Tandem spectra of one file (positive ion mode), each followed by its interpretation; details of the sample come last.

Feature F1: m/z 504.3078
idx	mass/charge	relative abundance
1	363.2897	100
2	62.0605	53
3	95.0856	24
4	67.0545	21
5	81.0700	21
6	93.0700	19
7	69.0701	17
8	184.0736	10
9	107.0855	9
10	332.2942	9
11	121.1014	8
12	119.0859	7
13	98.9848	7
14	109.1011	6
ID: Composition C25H47NO7P+; not identified further. Likely class: Glycerophospholipids. tR 370 s.

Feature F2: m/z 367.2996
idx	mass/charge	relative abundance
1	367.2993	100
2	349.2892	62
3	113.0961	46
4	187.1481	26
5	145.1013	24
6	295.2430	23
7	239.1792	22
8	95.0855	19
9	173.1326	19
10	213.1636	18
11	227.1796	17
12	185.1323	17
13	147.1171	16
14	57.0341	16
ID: Composition C26H39O+; not identified further. Likely class: Steroids and steroid derivatives. tR 346 s.
Ranked candidates for C26H42O3 [M+H-2H2O]+: CCC(=O)CCC(C)C1CCC2C3C=CC4CC(O)CCC4(C)C3CC(O)C12C (in silico), p=10%; none of these, p=90%

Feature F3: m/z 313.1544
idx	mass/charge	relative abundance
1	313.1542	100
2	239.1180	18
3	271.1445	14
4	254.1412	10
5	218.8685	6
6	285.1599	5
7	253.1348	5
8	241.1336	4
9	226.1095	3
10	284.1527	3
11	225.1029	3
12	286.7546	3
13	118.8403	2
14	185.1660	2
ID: Fragments: 285.1599 C17H21N2O2+, 271.1445 C16H19N2O2+, 241.1336 C15H17N2O+, 239.1180 C15H15N2O+, 225.1029 C14H13N2O+. Composition C18H21N2O3+; not identified further. tR 403 s.

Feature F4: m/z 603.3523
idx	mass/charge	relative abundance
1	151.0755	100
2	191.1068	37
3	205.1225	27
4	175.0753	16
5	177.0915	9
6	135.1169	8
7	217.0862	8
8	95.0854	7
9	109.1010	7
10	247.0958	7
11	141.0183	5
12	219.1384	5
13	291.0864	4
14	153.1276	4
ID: Composition C34H51O9+; not identified further. tR 337 s.

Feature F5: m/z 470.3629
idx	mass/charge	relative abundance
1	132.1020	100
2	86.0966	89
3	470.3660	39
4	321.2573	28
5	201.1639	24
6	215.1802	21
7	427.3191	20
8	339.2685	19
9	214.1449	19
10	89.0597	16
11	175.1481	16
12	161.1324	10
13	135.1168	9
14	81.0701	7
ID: Composition C30H48NO3+; not identified further. Likely class: Steroids and steroid derivatives. tR 349 s.

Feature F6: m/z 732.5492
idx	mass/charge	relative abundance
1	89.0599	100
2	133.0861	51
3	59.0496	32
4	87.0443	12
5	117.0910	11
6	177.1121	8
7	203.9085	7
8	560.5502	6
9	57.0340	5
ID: C36H78NO13+; most likely C36H74O13 as [M+NH4]+. No structure assigned. Likely class: Organooxygen compounds. tR 405 s.
Ranked candidates for C36H74O13 [M+NH4]+: CCCCCCCCCCCCOCCOCCOCCOCCOCCOCCOCCOCCOCCOCCOCCOCCO, p=55%; none of these, p=45%

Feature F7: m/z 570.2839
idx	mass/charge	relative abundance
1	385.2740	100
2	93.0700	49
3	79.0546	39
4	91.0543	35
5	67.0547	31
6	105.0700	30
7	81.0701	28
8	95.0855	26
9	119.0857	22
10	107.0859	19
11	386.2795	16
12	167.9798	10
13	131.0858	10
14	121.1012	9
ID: Composition C28H45NO9P+; not identified further. Likely class: Glycerophospholipids. tR 353 s.

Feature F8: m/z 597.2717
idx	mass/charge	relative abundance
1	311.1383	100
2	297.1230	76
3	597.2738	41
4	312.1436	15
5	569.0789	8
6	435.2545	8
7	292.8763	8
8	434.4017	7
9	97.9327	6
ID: Not annotated. tR 326 s.

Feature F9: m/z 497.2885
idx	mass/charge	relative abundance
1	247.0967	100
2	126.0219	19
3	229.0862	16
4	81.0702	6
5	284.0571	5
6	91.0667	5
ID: No annotation. tR 335 s.

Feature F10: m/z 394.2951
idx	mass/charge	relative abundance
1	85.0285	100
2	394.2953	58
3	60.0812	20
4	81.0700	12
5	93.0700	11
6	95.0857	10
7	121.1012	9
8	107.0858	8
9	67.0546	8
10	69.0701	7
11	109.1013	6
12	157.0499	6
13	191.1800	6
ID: Main product ions: 85.0285 C4H5O2+, 81.0700 C6H9+, 60.0812 C3H10N+. Composition C23H40NO4+; not identified further. Likely class: Fatty Acyls. tR 333 s.

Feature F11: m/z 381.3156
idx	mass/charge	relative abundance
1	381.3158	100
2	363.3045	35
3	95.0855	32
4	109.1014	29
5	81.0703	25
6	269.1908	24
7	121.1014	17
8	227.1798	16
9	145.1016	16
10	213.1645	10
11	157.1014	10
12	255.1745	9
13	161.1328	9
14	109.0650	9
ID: Peaks explained: 363.3045 C27H39+, 269.1908 C19H25O+, 121.1014 C9H13+, 109.1014 C8H13+, 95.0855 C7H11+, 81.0703 C6H9+. Composition C27H41O+; not identified further. Likely class: Steroids and steroid derivatives. tR 344 s.

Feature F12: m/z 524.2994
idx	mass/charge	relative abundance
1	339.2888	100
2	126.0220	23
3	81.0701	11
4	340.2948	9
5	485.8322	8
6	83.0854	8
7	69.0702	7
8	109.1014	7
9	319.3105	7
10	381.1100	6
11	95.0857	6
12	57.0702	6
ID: Composition C24H47NO9P+; not identified further. Likely class: Glycerophospholipids. tR 374 s.

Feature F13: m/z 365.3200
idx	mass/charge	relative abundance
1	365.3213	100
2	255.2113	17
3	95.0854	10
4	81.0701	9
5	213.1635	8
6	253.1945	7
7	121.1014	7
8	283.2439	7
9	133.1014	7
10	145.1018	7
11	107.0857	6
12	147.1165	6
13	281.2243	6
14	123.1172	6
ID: Fragment formulas: 255.2113 C19H27+, 95.0854 C7H11+. Composition C27H41+; not identified further. Likely class: Steroids and steroid derivatives. tR 322 s.

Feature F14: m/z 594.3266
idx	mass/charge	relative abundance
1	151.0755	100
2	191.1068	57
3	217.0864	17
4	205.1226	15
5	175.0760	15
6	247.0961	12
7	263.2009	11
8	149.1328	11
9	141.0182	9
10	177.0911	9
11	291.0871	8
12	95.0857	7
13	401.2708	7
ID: C31H48NO10+; most likely C31H44O10 as [M+NH4]+. No structure assigned. tR 334 s.

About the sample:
Source: Mus musculus
Acquired on: Q Exactive
Material: gallbladder
Extract: methanol-water (1:1)
Method: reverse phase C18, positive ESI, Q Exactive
Dataset: ABX 3D Mouse Plates 1-16
MassIVE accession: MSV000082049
